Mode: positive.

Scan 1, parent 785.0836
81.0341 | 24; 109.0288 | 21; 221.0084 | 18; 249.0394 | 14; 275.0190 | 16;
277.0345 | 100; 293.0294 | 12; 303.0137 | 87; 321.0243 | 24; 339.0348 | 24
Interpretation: Ion formula C34H25O22+; adduct and structure open. Estimated probability 1.00. RT 4.3 min.
Assigned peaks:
- 339.0348 C14H11O10+
- 321.0243 C14H9O9+
- 293.0294 C13H9O8+
- 277.0345 C13H9O7+
- 275.0190 C13H7O7+
- 249.0394 C12H9O6+
- 109.0288 C6H5O2+
- 81.0341 C5H5O+

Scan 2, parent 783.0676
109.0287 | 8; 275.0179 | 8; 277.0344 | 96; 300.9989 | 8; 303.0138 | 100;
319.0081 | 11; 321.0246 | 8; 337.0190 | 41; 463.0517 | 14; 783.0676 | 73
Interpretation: Likely formula C34H22O22 ([M+H]+, ion C34H23O22+). Estimated probability 0.71. RT 4.2 min.
Assigned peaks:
- 783.0676 C34H23O22+ precursor
- 463.0517 C20H15O13+
- 337.0190 C14H9O10+
- 321.0246 C14H9O9+
- 277.0344 C13H9O7+
- 275.0179 C13H7O7+
- 109.0287 C6H5O2+

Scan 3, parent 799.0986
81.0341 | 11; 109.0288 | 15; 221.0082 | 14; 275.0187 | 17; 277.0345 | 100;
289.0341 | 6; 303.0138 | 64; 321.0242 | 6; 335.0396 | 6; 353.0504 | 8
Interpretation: Level 3: related to the [M+H]+ ion of Pedunculagin, O=CC1OC(=O)c2cc(O)c(O)c(O)c2-c2c(cc(O)c(O)c2O)C(=O)OC1C1OC(=O)c2cc(O)c(O)c(O)c2-c2c(cc(O)c(O)c2O)C(=O)OCC1O, with +CH2 (+14.0157 Da). That gives C35H26O22 ([M+H]+). The link is tentative. RT 4.2 min.
Assigned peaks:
- 335.0396 C15H11O9+
- 321.0242 C14H9O9+
- 289.0341 C14H9O7+
- 277.0345 C13H9O7+
- 275.0187 C13H7O7+
- 81.0341 C5H5O+

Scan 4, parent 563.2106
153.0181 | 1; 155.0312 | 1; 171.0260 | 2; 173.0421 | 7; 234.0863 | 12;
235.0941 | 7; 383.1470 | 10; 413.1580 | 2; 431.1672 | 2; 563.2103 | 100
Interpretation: Likely formula C26H36O12 ([M+Na]+, ion C26H36NaO12+). Class: Lignan glycosides. Estimated probability 1.00. RT 4.4 min.
Assigned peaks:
- 563.2103 C26H36NaO12+ precursor
- 431.1672 C21H28NaO8+
- 383.1470 C20H24NaO6+
- 235.0941 C11H16NaO4+
- 234.0863 C11H15NaO4+•
- 173.0421 C5H10NaO5+
- 171.0260 C5H8NaO5+
- 155.0312 C5H8NaO4+
- 153.0181 C7H5O4+
Structure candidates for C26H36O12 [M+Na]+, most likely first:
- COc1cc(C(OC2OCC(O)C(O)C2O)C(CO)Oc2c(OC)cc(CCCO)cc2OC)ccc1O (in silico), p=15%
- other, p=85%

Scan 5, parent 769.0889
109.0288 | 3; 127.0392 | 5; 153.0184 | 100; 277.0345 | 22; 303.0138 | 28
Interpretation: Ion formula C34H25O21+; adduct and structure open. Estimated probability 0.98. RT 4.4 min.
Assigned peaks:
- 277.0345 C13H9O7+
- 153.0184 C7H5O4+

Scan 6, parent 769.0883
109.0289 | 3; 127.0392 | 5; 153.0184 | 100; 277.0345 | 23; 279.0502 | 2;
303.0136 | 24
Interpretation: Ion formula C34H25O21+; adduct and structure open. Estimated probability 0.98. RT 4.4 min.
Assigned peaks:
- 277.0345 C13H9O7+
- 153.0184 C7H5O4+

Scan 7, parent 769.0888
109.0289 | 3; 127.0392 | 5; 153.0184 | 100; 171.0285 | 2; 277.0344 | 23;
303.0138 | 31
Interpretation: Ion formula C34H25O21+; adduct and structure open. Estimated probability 0.98. RT 4.4 min.
Assigned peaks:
- 277.0344 C13H9O7+
- 153.0184 C7H5O4+

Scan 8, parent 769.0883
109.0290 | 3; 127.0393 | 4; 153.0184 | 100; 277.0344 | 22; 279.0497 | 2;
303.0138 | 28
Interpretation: Ion formula C34H25O21+; adduct and structure open. Class: Tannins. Estimated probability 0.98. RT 4.3 min.
Assigned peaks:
- 277.0344 C13H9O7+
- 153.0184 C7H5O4+

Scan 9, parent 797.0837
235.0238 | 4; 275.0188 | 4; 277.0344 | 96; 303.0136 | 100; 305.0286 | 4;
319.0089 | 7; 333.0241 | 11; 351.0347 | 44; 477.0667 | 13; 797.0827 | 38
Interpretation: Ion formula C35H25O22+; adduct and structure open. Class: Tannins. Estimated probability 0.96. RT 4.3 min.
Assigned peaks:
- 797.0827 C35H25O22+ precursor
- 477.0667 C21H17O13+
- 351.0347 C15H11O10+
- 333.0241 C15H9O9+
- 277.0344 C13H9O7+
- 235.0238 C11H7O6+

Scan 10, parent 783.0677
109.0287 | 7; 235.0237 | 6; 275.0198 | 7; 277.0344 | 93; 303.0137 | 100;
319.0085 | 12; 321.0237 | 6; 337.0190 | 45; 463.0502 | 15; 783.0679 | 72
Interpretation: Likely formula C34H22O22 ([M+H]+, ion C34H23O22+). Estimated probability 0.71. RT 4.3 min.
Assigned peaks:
- 783.0679 C34H23O22+ precursor
- 463.0502 C20H15O13+
- 337.0190 C14H9O10+
- 321.0237 C14H9O9+
- 277.0344 C13H9O7+
- 275.0198 C13H7O7+
- 235.0237 C11H7O6+
- 109.0287 C6H5O2+

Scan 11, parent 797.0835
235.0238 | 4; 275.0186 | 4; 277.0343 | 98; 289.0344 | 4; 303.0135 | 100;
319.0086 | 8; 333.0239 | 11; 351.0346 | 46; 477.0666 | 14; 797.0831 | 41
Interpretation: Ion formula C35H25O22+; adduct and structure open. Estimated probability 0.96. RT 4.3 min.
Assigned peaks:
- 797.0831 C35H25O22+ precursor
- 477.0666 C21H17O13+
- 351.0346 C15H11O10+
- 333.0239 C15H9O9+
- 289.0344 C14H9O7+
- 277.0343 C13H9O7+
- 235.0238 C11H7O6+

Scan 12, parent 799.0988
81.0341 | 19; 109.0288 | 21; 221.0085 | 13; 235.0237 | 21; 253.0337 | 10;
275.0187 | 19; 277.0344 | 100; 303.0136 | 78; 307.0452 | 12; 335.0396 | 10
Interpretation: Likely formula C35H26O22 ([M+H]+, ion C35H27O22+). Estimated probability 0.81. RT 4.4 min.
Assigned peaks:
- 335.0396 C15H11O9+
- 307.0452 C14H11O8+
- 277.0344 C13H9O7+
- 275.0187 C13H7O7+
- 253.0337 C11H9O7+
- 235.0237 C11H7O6+
- 109.0288 C6H5O2+
- 81.0341 C5H5O+

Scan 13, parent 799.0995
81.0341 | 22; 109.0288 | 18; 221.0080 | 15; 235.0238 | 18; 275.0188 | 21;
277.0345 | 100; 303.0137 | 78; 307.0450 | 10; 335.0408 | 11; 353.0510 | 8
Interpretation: Likely formula C35H26O22 ([M+H]+, ion C35H27O22+). Estimated probability 0.81. RT 4.4 min.
Assigned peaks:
- 353.0510 C15H13O10+
- 335.0408 C15H11O9+
- 307.0450 C14H11O8+
- 277.0345 C13H9O7+
- 275.0188 C13H7O7+
- 235.0238 C11H7O6+
- 109.0288 C6H5O2+
- 81.0341 C5H5O+

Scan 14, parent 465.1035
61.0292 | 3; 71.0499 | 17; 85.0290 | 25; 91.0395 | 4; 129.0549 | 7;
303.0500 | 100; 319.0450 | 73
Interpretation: Ion formula C21H21O12+; adduct and structure open. May be an in-source fragment. Estimated probability 1.00. RT 4.5 min.
Assigned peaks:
- 319.0450 C15H11O8+
- 303.0500 C15H11O7+
- 129.0549 C6H9O3+
- 91.0395 C3H7O3+
- 85.0290 C4H5O2+
- 71.0499 C4H7O+

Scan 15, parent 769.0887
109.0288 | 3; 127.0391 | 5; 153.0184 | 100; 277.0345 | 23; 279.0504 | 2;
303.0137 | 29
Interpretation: Ion formula C34H25O21+; adduct and structure open. Class: Tannins. Estimated probability 0.98. RT 4.3 min.
Assigned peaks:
- 277.0345 C13H9O7+
- 153.0184 C7H5O4+

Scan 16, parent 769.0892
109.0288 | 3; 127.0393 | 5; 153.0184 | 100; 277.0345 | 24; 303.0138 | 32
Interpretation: Ion formula C34H25O21+; adduct and structure open. Estimated probability 0.98. RT 4.4 min.
Assigned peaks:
- 277.0345 C13H9O7+
- 153.0184 C7H5O4+

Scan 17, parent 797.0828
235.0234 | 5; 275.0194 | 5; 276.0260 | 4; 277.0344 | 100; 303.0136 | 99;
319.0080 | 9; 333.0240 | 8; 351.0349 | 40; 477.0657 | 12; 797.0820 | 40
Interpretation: Ion formula C35H25O22+; adduct and structure open. Class: Tannins. Estimated probability 0.96. RT 4.2 min.
Assigned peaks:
- 797.0820 C35H25O22+ precursor
- 477.0657 C21H17O13+
- 351.0349 C15H11O10+
- 333.0240 C15H9O9+
- 277.0344 C13H9O7+
- 275.0194 C13H7O7+
- 235.0234 C11H7O6+

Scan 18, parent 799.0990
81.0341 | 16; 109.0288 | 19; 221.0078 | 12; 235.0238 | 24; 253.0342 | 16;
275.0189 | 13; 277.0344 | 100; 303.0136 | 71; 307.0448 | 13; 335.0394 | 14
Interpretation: Ion formula C35H27O22+; adduct and structure open. Class: Tannins. Estimated probability 0.99. RT 4.3 min.
Assigned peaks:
- 335.0394 C15H11O9+
- 307.0448 C14H11O8+
- 277.0344 C13H9O7+
- 275.0189 C13H7O7+
- 253.0342 C11H9O7+
- 235.0238 C11H7O6+
- 109.0288 C6H5O2+
- 81.0341 C5H5O+

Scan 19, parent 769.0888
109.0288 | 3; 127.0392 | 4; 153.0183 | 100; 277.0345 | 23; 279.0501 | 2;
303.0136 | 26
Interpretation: Ion formula C34H25O21+; adduct and structure open. Estimated probability 0.98. RT 4.5 min.
Assigned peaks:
- 277.0345 C13H9O7+
- 153.0183 C7H5O4+

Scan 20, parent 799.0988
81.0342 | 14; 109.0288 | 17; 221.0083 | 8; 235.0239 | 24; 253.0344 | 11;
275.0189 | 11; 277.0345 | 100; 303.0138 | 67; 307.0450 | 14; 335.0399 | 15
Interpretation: Ion formula C35H27O22+; adduct and structure open. Estimated probability 0.99. RT 4.3 min.
Assigned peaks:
- 335.0399 C15H11O9+
- 307.0450 C14H11O8+
- 277.0345 C13H9O7+
- 275.0189 C13H7O7+
- 253.0344 C11H9O7+
- 235.0239 C11H7O6+
- 109.0288 C6H5O2+
- 81.0342 C5H5O+

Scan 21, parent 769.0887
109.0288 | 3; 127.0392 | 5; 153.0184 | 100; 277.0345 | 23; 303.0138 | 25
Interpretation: Ion formula C34H25O21+; adduct and structure open. Estimated probability 0.98. RT 4.4 min.
Assigned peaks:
- 277.0345 C13H9O7+
- 153.0184 C7H5O4+

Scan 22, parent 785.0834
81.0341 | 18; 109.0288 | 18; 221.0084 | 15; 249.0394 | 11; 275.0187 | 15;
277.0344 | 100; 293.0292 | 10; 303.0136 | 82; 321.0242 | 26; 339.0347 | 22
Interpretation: Ion formula C34H25O22+; adduct and structure open. Class: Tannins. Estimated probability 1.00. RT 4.3 min.
Assigned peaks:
- 339.0347 C14H11O10+
- 321.0242 C14H9O9+
- 293.0292 C13H9O8+
- 277.0344 C13H9O7+
- 275.0187 C13H7O7+
- 249.0394 C12H9O6+
- 109.0288 C6H5O2+
- 81.0341 C5H5O+

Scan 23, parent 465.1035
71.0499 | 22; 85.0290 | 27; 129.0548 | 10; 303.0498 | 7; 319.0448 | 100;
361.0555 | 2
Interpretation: Ion formula C21H21O12+; adduct and structure open. May be an in-source fragment. Estimated probability 1.00. RT 4.5 min.
Assigned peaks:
- 319.0448 C15H11O8+
- 303.0498 C15H11O7+
- 129.0548 C6H9O3+
- 85.0290 C4H5O2+
- 71.0499 C4H7O+

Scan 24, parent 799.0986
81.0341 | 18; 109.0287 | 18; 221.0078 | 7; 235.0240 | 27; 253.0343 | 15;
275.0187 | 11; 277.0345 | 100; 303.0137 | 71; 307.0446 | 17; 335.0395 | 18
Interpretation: Ion formula C35H27O22+; adduct and structure open. Estimated probability 0.99. RT 4.3 min.
Assigned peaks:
- 335.0395 C15H11O9+
- 307.0446 C14H11O8+
- 277.0345 C13H9O7+
- 275.0187 C13H7O7+
- 253.0343 C11H9O7+
- 235.0240 C11H7O6+
- 109.0287 C6H5O2+
- 81.0341 C5H5O+

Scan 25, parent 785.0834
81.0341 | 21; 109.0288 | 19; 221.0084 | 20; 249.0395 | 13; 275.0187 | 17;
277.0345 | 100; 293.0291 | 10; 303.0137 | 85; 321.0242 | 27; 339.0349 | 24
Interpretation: Ion formula C34H25O22+; adduct and structure open. Estimated probability 1.00. RT 4.3 min.
Assigned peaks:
- 339.0349 C14H11O10+
- 321.0242 C14H9O9+
- 293.0291 C13H9O8+
- 277.0345 C13H9O7+
- 275.0187 C13H7O7+
- 249.0395 C12H9O6+
- 109.0288 C6H5O2+
- 81.0341 C5H5O+

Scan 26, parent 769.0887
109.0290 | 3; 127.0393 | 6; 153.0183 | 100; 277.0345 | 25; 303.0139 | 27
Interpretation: Ion formula C34H25O21+; adduct and structure open. Class: Tannins. Estimated probability 0.98. RT 4.5 min.
Assigned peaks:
- 277.0345 C13H9O7+
- 153.0183 C7H5O4+

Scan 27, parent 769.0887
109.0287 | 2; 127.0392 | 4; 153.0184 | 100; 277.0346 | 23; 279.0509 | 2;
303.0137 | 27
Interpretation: Ion formula C34H25O21+; adduct and structure open. Class: Tannins. Estimated probability 0.98. RT 4.5 min.
Assigned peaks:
- 277.0346 C13H9O7+
- 153.0184 C7H5O4+

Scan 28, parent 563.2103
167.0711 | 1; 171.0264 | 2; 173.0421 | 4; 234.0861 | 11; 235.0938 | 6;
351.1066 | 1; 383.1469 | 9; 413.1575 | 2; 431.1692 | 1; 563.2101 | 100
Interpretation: Likely formula C26H36O12 ([M+Na]+, ion C26H36NaO12+). Estimated probability 0.99. RT 4.5 min.
Assigned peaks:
- 563.2101 C26H36NaO12+ precursor
- 431.1692 C21H28NaO8+
- 413.1575 C21H26NaO7+
- 383.1469 C20H24NaO6+
- 235.0938 C11H16NaO4+
- 234.0861 C11H15NaO4+•
- 173.0421 C5H10NaO5+
- 171.0264 C5H8NaO5+
- 167.0711 C9H11O3+
Structure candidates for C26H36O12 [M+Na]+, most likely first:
- COc1cc(C(OC2OCC(O)C(O)C2O)C(CO)Oc2c(OC)cc(CCCO)cc2OC)ccc1O (in silico), p=15%
- other, p=85%

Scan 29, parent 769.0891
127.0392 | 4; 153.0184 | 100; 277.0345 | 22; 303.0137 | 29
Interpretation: Ion formula C34H25O21+; adduct and structure open. Estimated probability 0.98. RT 4.5 min.
Assigned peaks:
- 277.0345 C13H9O7+
- 153.0184 C7H5O4+

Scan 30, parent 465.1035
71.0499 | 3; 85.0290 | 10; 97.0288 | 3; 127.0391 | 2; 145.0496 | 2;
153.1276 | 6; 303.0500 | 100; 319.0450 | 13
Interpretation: Hyperoside, C21H20O12, [M+H]+, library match (level 2). SMILES O=c1c(OC2OC(CO)C(O)C(O)C2O)c(-c2ccc(O)c(O)c2)oc2cc(O)cc(O)c12 The spectrum does not separate it from Isoquercitroside (O=c1c(OC2OC(C(O)CO)C(O)C2O)c(-c2ccc(O)c(O)c2)oc2cc(O)cc(O)c12). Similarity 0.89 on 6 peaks. RT 4.5 min.
Assigned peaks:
- 303.0500 C15H11O7+
- 145.0496 C6H9O4+
- 97.0288 C5H5O2+
- 85.0290 C4H5O2+

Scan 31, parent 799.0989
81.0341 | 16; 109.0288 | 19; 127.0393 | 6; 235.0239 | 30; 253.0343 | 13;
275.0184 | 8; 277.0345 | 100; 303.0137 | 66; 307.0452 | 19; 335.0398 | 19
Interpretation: Ion formula C35H27O22+; adduct and structure open. Estimated probability 0.99. RT 4.3 min.
Assigned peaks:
- 335.0398 C15H11O9+
- 307.0452 C14H11O8+
- 277.0345 C13H9O7+
- 275.0184 C13H7O7+
- 253.0343 C11H9O7+
- 235.0239 C11H7O6+
- 109.0288 C6H5O2+
- 81.0341 C5H5O+

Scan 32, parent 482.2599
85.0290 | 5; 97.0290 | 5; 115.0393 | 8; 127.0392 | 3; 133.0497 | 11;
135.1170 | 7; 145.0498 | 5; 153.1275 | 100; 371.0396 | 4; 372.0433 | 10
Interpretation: Likely formula C21H36O11 ([M+NH4]+, ion C21H40NO11+). Estimated probability 0.96. RT 4.5 min.
Assigned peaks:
- 153.1275 C10H17O+
- 145.0498 C6H9O4+
- 135.1170 C10H15+
- 133.0497 C5H9O4+
- 115.0393 C5H7O3+
- 97.0290 C5H5O2+
- 85.0290 C4H5O2+
Structure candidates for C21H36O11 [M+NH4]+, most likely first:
- C=CC1(C)CCC(C(C)(C)OC2OC(COC3OCC(O)(CO)C3O)C(O)C(O)C2O)O1, p=13%
- CC1(C)C2CCC(O)(COC3OC(COC4OCC(O)(CO)C4O)C(O)C(O)C3O)C1C2, p=4%
- CC1(C)OC2(C)CCC1CC2OC1OC(COC2OCC(O)(CO)C2O)C(O)C(O)C1O, p=4%
- Linalool oxide D 3-[apiosyl-(1->6)-glucoside], C=CC1(C)CCC(OC2OC(COC3OCC(O)(CO)C3O)C(O)C(O)C2O)C(C)(C)O1, p=4%
- other, p=75%

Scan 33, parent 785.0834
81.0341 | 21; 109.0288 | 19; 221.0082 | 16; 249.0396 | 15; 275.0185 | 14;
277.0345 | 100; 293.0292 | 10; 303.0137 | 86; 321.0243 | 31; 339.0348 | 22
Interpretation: Ion formula C34H25O22+; adduct and structure open. Class: Tannins. Estimated probability 1.00. RT 4.3 min.
Assigned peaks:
- 339.0348 C14H11O10+
- 321.0243 C14H9O9+
- 293.0292 C13H9O8+
- 277.0345 C13H9O7+
- 275.0185 C13H7O7+
- 249.0396 C12H9O6+
- 109.0288 C6H5O2+
- 81.0341 C5H5O+

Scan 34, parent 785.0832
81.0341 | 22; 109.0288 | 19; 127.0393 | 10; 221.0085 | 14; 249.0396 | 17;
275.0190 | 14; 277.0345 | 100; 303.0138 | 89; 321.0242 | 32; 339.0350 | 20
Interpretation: Ion formula C34H25O22+; adduct and structure open. Estimated probability 1.00. RT 4.2 min.
Assigned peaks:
- 339.0350 C14H11O10+
- 321.0242 C14H9O9+
- 277.0345 C13H9O7+
- 275.0190 C13H7O7+
- 249.0396 C12H9O6+
- 109.0288 C6H5O2+
- 81.0341 C5H5O+

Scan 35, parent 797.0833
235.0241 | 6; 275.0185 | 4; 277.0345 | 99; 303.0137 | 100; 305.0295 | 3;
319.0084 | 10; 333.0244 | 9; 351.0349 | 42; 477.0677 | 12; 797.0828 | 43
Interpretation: Ion formula C35H25O22+; adduct and structure open. Class: Tannins. Estimated probability 0.96. RT 4.3 min.
Assigned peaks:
- 797.0828 C35H25O22+ precursor
- 477.0677 C21H17O13+
- 351.0349 C15H11O10+
- 333.0244 C15H9O9+
- 277.0345 C13H9O7+
- 235.0241 C11H7O6+

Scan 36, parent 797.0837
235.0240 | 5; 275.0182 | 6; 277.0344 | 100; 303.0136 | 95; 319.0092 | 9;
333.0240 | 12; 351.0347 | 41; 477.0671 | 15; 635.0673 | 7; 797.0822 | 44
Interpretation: Ion formula C35H25O22+; adduct and structure open. Estimated probability 0.96. RT 4.3 min.
Assigned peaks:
- 797.0822 C35H25O22+ precursor
- 635.0673 C30H19O16+
- 477.0671 C21H17O13+
- 351.0347 C15H11O10+
- 333.0240 C15H9O9+
- 277.0344 C13H9O7+
- 275.0182 C13H7O7+
- 235.0240 C11H7O6+

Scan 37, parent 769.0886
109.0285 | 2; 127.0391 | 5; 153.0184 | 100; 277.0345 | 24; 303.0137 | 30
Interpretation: Ion formula C34H25O21+; adduct and structure open. Class: Tannins. Estimated probability 0.98. RT 4.3 min.
Assigned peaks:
- 277.0345 C13H9O7+
- 153.0184 C7H5O4+

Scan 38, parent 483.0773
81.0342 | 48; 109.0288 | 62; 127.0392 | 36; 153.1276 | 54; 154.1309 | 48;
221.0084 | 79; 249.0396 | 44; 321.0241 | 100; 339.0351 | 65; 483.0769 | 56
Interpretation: Ion formula C20H19O14+; adduct and structure open. Estimated probability 0.99. RT 4.5 min.
Assigned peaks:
- 483.0769 C20H19O14+ precursor
- 339.0351 C14H11O10+
- 321.0241 C14H9O9+
- 249.0396 C12H9O6+
- 109.0288 C6H5O2+
- 81.0342 C5H5O+

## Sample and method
Organism: Carpinus betulus
MS platform: Orbitrap Fusion
Setting: botanical garden, adult live plants
Material: leaf
Data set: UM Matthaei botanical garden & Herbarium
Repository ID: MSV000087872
